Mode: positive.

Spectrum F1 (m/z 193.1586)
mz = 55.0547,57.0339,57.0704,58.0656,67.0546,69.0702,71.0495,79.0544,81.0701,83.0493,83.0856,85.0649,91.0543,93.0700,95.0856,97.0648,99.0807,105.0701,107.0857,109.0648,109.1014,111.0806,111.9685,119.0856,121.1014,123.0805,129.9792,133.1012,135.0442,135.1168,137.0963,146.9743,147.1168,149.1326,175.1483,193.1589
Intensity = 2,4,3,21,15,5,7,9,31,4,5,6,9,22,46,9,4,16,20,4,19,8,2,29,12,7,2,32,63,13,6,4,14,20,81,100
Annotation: Ion formula C13H21O+; adduct and structure open. Possibly formed in the source. Eluted at 137 s.
Peaks: 193.1589 C13H21O+ (precursor); 175.1483 C13H19+ (loss of H2O); 149.1326 C11H17+ (loss of C2H4O); 147.1168 C11H15+ (loss of C2H6O); 137.0963 C9H13O+ (loss of C4H8); 135.1168 C10H15+ (loss of C3H6O); 133.1012 C10H13+ (loss of C3H8O); 123.0805 C8H11O+ (loss of C5H10); 121.1014 C9H13+ (loss of C4H8O); 119.0856 C9H11+ (loss of C4H10O); 111.0806 C7H11O+ (loss of C6H10); 109.1014 C8H13+ (loss of C5H8O); 109.0648 C7H9O+ (loss of C6H12); 107.0857 C8H11+ (loss of C5H10O); 105.0701 C8H9+ (loss of C5H12O); 99.0807 C6H11O+ (loss of C7H10); 97.0648 C6H9O+ (loss of C7H12); 95.0856 C7H11+ (loss of C6H10O); 93.0700 C7H9+; 91.0543 C7H7+; 85.0649 C5H9O+; 83.0856 C6H11+; 83.0493 C5H7O+; 81.0701 C6H9+; 79.0544 C6H7+; 71.0495 C4H7O+; 69.0702 C5H9+; 67.0546 C5H7+; 57.0339 C3H5O+

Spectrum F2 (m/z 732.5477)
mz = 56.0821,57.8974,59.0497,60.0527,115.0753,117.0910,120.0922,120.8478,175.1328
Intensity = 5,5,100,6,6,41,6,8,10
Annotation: C36H74O13, seen as [M+NH4]+; assigned to PPG (12), CC(O)COC(C)COC(C)COC(C)COC(C)COC(C)COC(C)COC(C)COC(C)COC(C)COC(C)COC(C)CO. Eluted at 147 s.
Peaks: 175.1328 C9H19O3+; 117.0910 C6H13O2+; 115.0753 C6H11O2+; 59.0497 C3H7O+
Ranked candidates for C36H74O13 [M+NH4]+: PPG (12), CC(O)COC(C)COC(C)COC(C)COC(C)COC(C)COC(C)COC(C)COC(C)COC(C)COC(C)COC(C)CO: 93%; not listed: 7%

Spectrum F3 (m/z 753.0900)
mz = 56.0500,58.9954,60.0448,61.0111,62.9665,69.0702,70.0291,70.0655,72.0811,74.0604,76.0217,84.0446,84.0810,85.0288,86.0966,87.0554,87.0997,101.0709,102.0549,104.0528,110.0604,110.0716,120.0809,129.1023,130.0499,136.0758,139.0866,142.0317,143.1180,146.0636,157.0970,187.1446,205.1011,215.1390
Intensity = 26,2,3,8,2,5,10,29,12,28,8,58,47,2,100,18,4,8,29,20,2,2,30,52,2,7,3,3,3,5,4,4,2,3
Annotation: Formula only (level 4): C19H33N2O25PS, [M+H]+. Eluted at 382 s.
Peaks: 187.1446 C9H19N2O2+; 157.0970 C7H13N2O2+; 146.0636 C6H12NOS+; 136.0758 C8H10NO+; 129.1023 C6H13N2O+; 120.0809 C8H10N+; 104.0528 C4H10NS+; 102.0549 C4H8NO2+; 101.0709 C4H9N2O+; 87.0554 C3H7N2O+; 86.0966 C5H12N+; 84.0810 C5H10N+; 84.0446 C4H6NO+; 76.0217 C2H6NS+; 74.0604 C3H8NO+; 72.0811 C4H10N+; 70.0655 C4H8N+; 70.0291 C3H4NO+; 69.0702 C5H9+; 61.0111 C2H5S+; 56.0500 C3H6N+

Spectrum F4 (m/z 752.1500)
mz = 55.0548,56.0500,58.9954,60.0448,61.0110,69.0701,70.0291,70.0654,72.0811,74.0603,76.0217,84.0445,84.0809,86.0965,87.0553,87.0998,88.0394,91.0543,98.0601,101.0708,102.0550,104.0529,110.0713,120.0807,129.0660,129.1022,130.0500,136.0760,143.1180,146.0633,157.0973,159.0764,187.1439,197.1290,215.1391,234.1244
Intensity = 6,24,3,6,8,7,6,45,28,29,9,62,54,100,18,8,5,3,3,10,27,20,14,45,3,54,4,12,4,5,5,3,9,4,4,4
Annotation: Level 4: C20H38N3O25S+. Eluted at 608 s.
Peaks: 187.1439 C9H19N2O2+; 157.0973 C7H13N2O2+; 146.0633 C6H12NOS+; 143.1180 C7H15N2O+; 136.0760 C8H10NO+; 130.0500 C5H8NO3+; 129.1022 C6H13N2O+; 120.0807 C8H10N+; 110.0713 C5H8N3+; 104.0529 C4H10NS+; 102.0550 C4H8NO2+; 101.0708 C4H9N2O+; 88.0394 C3H6NO2+; 87.0553 C3H7N2O+; 86.0965 C5H12N+; 84.0809 C5H10N+; 84.0445 C4H6NO+; 76.0217 C2H6NS+; 74.0603 C3H8NO+; 72.0811 C4H10N+; 70.0654 C4H8N+; 70.0291 C3H4NO+; 69.0701 C5H9+; 61.0110 C2H5S+; 60.0448 C2H6NO+; 56.0500 C3H6N+; 55.0548 C4H7+

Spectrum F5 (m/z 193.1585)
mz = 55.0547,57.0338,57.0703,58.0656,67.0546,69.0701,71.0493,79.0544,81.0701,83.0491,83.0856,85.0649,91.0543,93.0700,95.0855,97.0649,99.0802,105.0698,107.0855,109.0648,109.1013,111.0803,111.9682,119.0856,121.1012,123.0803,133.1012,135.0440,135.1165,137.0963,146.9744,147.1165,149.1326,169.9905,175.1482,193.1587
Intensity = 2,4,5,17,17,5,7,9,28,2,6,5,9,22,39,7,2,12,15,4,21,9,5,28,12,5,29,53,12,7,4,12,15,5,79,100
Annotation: Ion formula C13H21O+; adduct and structure open. Possibly formed in the source. Eluted at 619 s.
Peaks: 193.1587 C13H21O+ (precursor); 175.1482 C13H19+ (loss of H2O); 149.1326 C11H17+ (loss of C2H4O); 147.1165 C11H15+ (loss of C2H6O); 137.0963 C9H13O+ (loss of C4H8); 135.1165 C10H15+ (loss of C3H6O); 133.1012 C10H13+ (loss of C3H8O); 123.0803 C8H11O+ (loss of C5H10); 121.1012 C9H13+ (loss of C4H8O); 119.0856 C9H11+ (loss of C4H10O); 111.0803 C7H11O+ (loss of C6H10); 109.1013 C8H13+ (loss of C5H8O); 109.0648 C7H9O+ (loss of C6H12); 107.0855 C8H11+ (loss of C5H10O); 105.0698 C8H9+ (loss of C5H12O); 97.0649 C6H9O+ (loss of C7H12); 95.0855 C7H11+ (loss of C6H10O); 93.0700 C7H9+; 91.0543 C7H7+; 85.0649 C5H9O+; 83.0856 C6H11+; 81.0701 C6H9+; 79.0544 C6H7+; 71.0493 C4H7O+; 69.0701 C5H9+; 67.0546 C5H7+; 57.0703 C4H9+; 57.0338 C3H5O+

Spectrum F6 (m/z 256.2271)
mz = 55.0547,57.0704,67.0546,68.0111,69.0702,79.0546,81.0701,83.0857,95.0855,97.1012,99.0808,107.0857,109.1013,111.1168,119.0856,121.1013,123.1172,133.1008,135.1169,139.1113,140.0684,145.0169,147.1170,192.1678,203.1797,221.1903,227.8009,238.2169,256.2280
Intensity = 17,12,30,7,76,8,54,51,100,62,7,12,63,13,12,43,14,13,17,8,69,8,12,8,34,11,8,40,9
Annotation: Ion formula C15H30NO2+; adduct and structure open. Eluted at 625 s.
Peaks: 256.2280 C15H30NO2+ (precursor); 238.2169 C15H28NO+ (loss of H2O); 221.1903 C15H25O+ (loss of H2O + NH3); 203.1797 C15H23+ (loss of 2 H2O + NH3); 139.1113 C9H15O+; 135.1169 C10H15+; 133.1008 C10H13+; 123.1172 C9H15+; 121.1013 C9H13+; 119.0856 C9H11+; 111.1168 C8H15+; 109.1013 C8H13+; 107.0857 C8H11+; 99.0808 C6H11O+; 97.1012 C7H13+; 95.0855 C7H11+; 83.0857 C6H11+; 81.0701 C6H9+; 79.0546 C6H7+; 69.0702 C5H9+; 67.0546 C5H7+; 57.0704 C4H9+; 55.0547 C4H7+

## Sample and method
MS platform: Q Exactive
This injection: method: reverse phase C18, positive ESI, Q Exactive; run type: blank
Data set: ABX 3D Mouse Plates 1-16
